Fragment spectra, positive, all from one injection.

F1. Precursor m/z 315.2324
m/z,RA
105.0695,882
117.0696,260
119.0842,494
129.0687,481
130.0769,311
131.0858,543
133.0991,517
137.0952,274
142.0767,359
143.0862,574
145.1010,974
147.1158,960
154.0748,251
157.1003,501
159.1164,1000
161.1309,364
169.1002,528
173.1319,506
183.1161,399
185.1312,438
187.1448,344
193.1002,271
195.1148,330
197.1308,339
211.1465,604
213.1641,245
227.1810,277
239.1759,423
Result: The ion is C21H31O2+. Likely class: Steroids and steroid derivatives. Eluted at 4.9 min.
Peak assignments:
105.0695 = C8H9+
117.0696 = C9H9+
119.0842 = C9H11+
129.0687 = C10H9+
131.0858 = C10H11+
133.0991 = C10H13+
137.0952 = C9H13O+
143.0862 = C11H11+
145.1010 = C11H13+
147.1158 = C11H15+
157.1003 = C12H13+
159.1164 = C12H15+
161.1309 = C12H17+
169.1002 = C13H13+
173.1319 = C13H17+
183.1161 = C14H15+
185.1312 = C14H17+
197.1308 = C15H17+
211.1465 = C16H19+
213.1641 = C16H21+
227.1810 = C17H23+ (loss of C4H8O2)
239.1759 = C18H23+ (loss of C3H8O2)
Possible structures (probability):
0.30 17alpha-hydroxypregnenolone, CC(=O)C1(O)CCC2C3CC=C4CC(O)CCC4(C)C3CCC21C as [M+H-H2O]+
0.08 C=CC1C=C2CC(O)CCC2(C)C2CCC3(C)C(=O)CCC3C12 as [M+H]+
0.06 16alpha-hydroxypregnenolone, CC(=O)C1C(O)CC2C3CC=C4CC(O)CCC4(C)C3CCC21C as [M+H-H2O]+
0.06 5beta-pregn-11-ene-3,20-dione, CC(=O)C1CCC2C3CCC4CC(=O)CCC4(C)C3C=CC12C as [M+H]+
0.04 CC(=O)C1=CCC2C3C(O)CC4CC(O)CCC4(C)C3CCC12C as [M+H-H2O]+
0.46 something else

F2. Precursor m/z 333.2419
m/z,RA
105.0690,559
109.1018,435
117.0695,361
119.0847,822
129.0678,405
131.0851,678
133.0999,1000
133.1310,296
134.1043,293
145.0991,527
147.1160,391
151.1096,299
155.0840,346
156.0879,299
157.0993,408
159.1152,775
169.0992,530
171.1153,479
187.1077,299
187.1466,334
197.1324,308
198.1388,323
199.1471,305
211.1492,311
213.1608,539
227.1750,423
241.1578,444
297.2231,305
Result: The ion is C21H33O3+. Eluted at 4.9 min.
Peak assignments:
105.0690 = C8H9+
109.1018 = C8H13+
117.0695 = C9H9+
119.0847 = C9H11+
129.0678 = C10H9+
131.0851 = C10H11+
133.0999 = C10H13+
145.0991 = C11H13+
147.1160 = C11H15+
151.1096 = C10H15O+
155.0840 = C12H11+
157.0993 = C12H13+
159.1152 = C12H15+
169.0992 = C13H13+
171.1153 = C13H15+
187.1466 = C14H19+
199.1471 = C15H19+
213.1608 = C16H21+
297.2231 = C21H29O+ (loss of 2 H2O)
Possible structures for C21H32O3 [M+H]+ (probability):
0.10 Alfaxalone, CC(=O)C1CCC2C3CCC4CC(O)CCC4(C)C3C(=O)CC12C
0.05 17alpha-hydroxypregnenolone, CC(=O)C1(O)CCC2C3CC=C4CC(O)CCC4(C)C3CCC21C
0.85 something else

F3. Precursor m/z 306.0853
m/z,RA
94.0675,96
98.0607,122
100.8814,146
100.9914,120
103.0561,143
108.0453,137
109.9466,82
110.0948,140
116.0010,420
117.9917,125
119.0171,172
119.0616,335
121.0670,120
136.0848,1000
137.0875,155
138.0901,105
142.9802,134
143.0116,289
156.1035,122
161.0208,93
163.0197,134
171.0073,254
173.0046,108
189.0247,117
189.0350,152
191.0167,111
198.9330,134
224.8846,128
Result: [M+H]+ of C12H12ClN7O: N=C(NC(=O)c1nc(Cl)c(N)nc1N)Nc1ccccc1. Likely class: Diazines. Eluted at 3.0 min.
Peak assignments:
98.0607 = C5H8NO+
100.9914 = C3H2ClN2+
108.0453 = C6H6NO+
116.0010 = C3H3ClN3+
136.0848 = C7H10N3+
143.0116 = C4H4ClN4+
171.0073 = C5H4ClN4O+
Possible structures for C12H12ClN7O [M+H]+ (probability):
0.96 N=C(NC(=O)c1nc(Cl)c(N)nc1N)Nc1ccccc1
0.04 something else

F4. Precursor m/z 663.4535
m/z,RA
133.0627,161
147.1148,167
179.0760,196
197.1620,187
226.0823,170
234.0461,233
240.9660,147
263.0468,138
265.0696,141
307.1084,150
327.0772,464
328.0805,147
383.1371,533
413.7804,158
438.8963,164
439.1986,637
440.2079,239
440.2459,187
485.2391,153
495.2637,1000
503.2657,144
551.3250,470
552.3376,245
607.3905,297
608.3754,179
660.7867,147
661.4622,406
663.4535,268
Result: The ion is C42H64O4P+. Eluted at 8.4 min.
Peak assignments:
133.0627 = C9H9O+
147.1148 = C11H15+
383.1371 = C22H24O4P+
439.1986 = C26H32O4P+
495.2637 = C30H40O4P+
551.3250 = C34H48O4P+
607.3905 = C38H56O4P+ (loss of C4H8)
663.4535 = C42H64O4P+ precursor
Possible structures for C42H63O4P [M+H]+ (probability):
0.21 Tris(2,4-di-tert-butylphenyl)phosphate, CC(C)(C)c1ccc(OP(=O)(Oc2ccc(C(C)(C)C)cc2C(C)(C)C)Oc2ccc(C(C)(C)C)cc2C(C)(C)C)c(C(C)(C)C)c1
0.79 something else

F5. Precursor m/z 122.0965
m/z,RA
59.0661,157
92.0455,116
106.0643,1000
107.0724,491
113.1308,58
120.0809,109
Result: Likely formula C8H11N ([M+H]+, ion C8H12N+). Likely class: Pyridines and derivatives. Eluted at 9.1 min.
Peak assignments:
106.0643 = C7H8N+ (loss of CH4)
Possible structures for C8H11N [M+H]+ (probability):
0.38 2,4,6-Trimethylpyridine, Cc1cc(C)nc(C)c1
0.04 2,3,6-trimethylpyridine, Cc1ccc(C)c(C)n1
0.58 something else

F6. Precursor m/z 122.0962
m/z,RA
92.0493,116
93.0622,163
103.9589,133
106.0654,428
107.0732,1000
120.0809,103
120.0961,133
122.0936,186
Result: Likely formula C8H11N ([M+H]+, ion C8H12N+). Eluted at 9.1 min.
Peak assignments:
92.0493 = C6H6N+ (loss of C2H6)
106.0654 = C7H8N+ (loss of CH4)
Possible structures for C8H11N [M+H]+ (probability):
0.35 N,N-Dimethylaniline, CN(C)c1ccccc1
0.11 2,4,6-Trimethylpyridine, Cc1cc(C)nc(C)c1
0.54 something else

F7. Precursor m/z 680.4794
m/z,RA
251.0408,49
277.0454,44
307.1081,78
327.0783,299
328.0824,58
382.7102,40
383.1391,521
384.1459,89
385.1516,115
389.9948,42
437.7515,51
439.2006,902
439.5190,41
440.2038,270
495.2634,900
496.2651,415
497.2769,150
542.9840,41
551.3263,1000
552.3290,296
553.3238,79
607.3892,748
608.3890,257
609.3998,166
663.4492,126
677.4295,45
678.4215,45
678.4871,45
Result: The ion is C42H67NO4P+. Likely class: Organic phosphoric acids and derivatives. Eluted at 8.2 min.
Peak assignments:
383.1391 = C22H24O4P+
385.1516 = C22H26O4P+
439.2006 = C26H32O4P+
495.2634 = C30H40O4P+
497.2769 = C30H42O4P+
551.3263 = C34H48O4P+
607.3892 = C38H56O4P+ (loss of C4H11N)
608.3890 = C37H55NO4P+ (loss of C5H12)
609.3998 = C38H58O4P+ (loss of C4H9N)
663.4492 = C42H64O4P+ (loss of NH3)

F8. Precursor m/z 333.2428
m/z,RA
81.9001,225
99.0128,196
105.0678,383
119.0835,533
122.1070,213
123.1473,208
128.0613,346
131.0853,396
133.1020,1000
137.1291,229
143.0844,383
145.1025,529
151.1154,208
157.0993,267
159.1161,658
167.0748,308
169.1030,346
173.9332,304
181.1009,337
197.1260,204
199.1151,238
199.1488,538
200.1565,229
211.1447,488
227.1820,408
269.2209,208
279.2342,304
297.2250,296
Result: The ion is C21H33O3+. Eluted at 4.9 min.
Peak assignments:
105.0678 = C8H9+
119.0835 = C9H11+
131.0853 = C10H11+
133.1020 = C10H13+
143.0844 = C11H11+
145.1025 = C11H13+
157.0993 = C12H13+
159.1161 = C12H15+
181.1009 = C14H13+
199.1488 = C15H19+
279.2342 = C18H31O2+ (loss of C3H2O)
Possible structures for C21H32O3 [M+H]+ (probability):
0.23 17alpha-hydroxypregnenolone, CC(=O)C1(O)CCC2C3CC=C4CC(O)CCC4(C)C3CCC21C
0.77 something else

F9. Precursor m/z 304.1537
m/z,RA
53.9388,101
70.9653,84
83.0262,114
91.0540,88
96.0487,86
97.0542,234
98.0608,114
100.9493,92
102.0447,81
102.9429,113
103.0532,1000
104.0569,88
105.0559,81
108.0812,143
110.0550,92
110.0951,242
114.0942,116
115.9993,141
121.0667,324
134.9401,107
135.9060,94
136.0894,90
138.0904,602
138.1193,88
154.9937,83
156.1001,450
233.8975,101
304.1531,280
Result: Likely formula C17H21NO4 ([M+H]+, ion C17H22NO4+). Eluted at 2.8 min.
Peak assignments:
91.0540 = C7H7+
98.0608 = C5H8NO+
103.0532 = C8H7+
108.0812 = C7H10N+
110.0951 = C7H12N+
115.9993 = C3H2NO4+
138.0904 = C8H12NO+
156.1001 = C8H14NO2+
304.1531 = C17H22NO4+ precursor
Possible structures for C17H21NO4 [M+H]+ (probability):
0.17 CN1C2CC(OC(=O)C(O)Cc3ccccc3)CC1C1OC12
0.08 CN1C2CC3OC3C1CC2OC(=O)C(CO)c1ccccc1
0.04 O=CN1C2CCC1CC(OC(=O)C(CO)c1ccccc1)C2
0.71 something else

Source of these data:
Mass spectrometer: maXis
Study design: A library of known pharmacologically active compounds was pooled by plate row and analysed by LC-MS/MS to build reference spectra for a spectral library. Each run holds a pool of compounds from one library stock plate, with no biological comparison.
Run type: standard
Dose: 10 µM
Extract: methanol
Data set: NIH Pharmacologically Active Library
Repository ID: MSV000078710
